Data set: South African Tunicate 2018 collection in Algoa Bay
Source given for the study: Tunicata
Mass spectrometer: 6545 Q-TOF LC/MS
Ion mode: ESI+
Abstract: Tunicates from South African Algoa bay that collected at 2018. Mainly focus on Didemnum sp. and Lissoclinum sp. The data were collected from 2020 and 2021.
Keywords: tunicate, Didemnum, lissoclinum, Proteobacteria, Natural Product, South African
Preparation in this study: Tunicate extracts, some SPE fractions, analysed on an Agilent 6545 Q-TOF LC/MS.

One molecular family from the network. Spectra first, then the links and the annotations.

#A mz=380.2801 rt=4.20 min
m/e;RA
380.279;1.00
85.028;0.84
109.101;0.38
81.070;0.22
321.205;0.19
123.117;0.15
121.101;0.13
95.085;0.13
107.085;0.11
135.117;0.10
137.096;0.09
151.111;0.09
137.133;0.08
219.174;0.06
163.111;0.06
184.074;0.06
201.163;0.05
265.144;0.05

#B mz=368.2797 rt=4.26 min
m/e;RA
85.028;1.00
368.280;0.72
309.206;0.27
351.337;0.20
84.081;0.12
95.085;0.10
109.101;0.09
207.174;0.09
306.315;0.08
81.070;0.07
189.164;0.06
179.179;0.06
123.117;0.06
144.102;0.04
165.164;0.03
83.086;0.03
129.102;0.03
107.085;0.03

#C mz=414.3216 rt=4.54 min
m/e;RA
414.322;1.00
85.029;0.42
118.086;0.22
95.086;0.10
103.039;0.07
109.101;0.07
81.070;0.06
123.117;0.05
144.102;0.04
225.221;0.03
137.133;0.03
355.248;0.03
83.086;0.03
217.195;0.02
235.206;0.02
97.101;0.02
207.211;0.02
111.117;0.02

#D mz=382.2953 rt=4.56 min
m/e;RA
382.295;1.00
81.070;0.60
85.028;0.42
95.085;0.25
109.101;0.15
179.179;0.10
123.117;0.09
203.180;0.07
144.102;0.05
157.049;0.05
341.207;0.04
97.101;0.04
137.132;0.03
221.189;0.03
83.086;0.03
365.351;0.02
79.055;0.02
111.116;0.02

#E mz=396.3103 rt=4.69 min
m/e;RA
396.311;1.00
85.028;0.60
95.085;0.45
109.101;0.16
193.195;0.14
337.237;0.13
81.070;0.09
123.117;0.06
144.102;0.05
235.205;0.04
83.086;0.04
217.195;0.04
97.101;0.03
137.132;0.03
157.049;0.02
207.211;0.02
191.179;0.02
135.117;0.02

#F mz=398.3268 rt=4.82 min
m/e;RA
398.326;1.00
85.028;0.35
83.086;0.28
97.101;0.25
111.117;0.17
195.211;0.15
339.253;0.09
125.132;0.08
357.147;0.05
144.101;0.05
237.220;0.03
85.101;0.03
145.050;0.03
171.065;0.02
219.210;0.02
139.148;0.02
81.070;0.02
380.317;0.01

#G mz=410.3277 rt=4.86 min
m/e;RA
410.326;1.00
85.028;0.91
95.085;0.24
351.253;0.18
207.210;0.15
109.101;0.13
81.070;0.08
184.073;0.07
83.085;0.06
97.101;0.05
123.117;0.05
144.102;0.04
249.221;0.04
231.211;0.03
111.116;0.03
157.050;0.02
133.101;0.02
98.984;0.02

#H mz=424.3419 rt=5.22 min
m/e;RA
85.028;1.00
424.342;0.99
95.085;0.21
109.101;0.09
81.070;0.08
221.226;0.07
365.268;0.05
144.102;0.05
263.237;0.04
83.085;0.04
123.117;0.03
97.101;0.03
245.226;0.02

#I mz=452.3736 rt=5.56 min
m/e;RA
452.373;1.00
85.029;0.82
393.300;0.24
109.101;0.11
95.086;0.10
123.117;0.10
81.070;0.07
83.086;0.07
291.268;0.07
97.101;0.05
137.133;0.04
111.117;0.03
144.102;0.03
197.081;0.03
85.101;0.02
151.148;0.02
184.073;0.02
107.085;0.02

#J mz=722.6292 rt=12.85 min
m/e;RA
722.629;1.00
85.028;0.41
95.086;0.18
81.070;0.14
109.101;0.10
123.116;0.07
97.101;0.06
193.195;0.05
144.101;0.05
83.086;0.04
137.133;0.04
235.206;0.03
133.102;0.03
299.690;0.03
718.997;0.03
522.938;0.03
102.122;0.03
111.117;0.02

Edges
F - E: 2.016 (+H2)
F - D: 16.031 (+CH4)
G - E: 14.017 (+CH2)
H - E: 28.032 (+C2H4)
I - E: 56.063 (+C4H8)
E - B: 28.031 (+C2H4)
J - E: 326.319 (+C21H42O2)
E - A: 16.030 (+CH4)
C - E: 18.011 (+H2O)

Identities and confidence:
F: Fragments are those of a acylcarnitine. Mass fits CAR 16:1, C23H43NO4, as [M+H]+. The chain is known only by its carbons and double bonds.
E: CAR 16:2, C23H41NO4, [M+H]+; acylcarnitine by its class-specific fragments. Double-bond position and branching are not determined.
D: Lipid: CAR 15:2 (C22H39NO4, [M+H]+).
G: [M+H]+ of CAR 17:2, C24H43NO4 (rule-based lipid annotation). Double-bond position and branching are not determined.
H: Ion formula C25H46NO4+; adduct and structure open.
I: CAR 20:2, C27H49NO4, [M+H]+; acylcarnitine by its class-specific fragments.
B: CAR 14:2, C21H37NO4, [M+H]+; acylcarnitine by its class-specific fragments. Double-bond position and branching are not determined.
J: Precursor ion composition C44H84NO6+; no structure assigned.
A: acylcarnitine; CAR 15:3; C22H37NO4; [M+H]+.
C: Level 3: CAR 16:1;O | C23H43NO5 | [M+H]+.
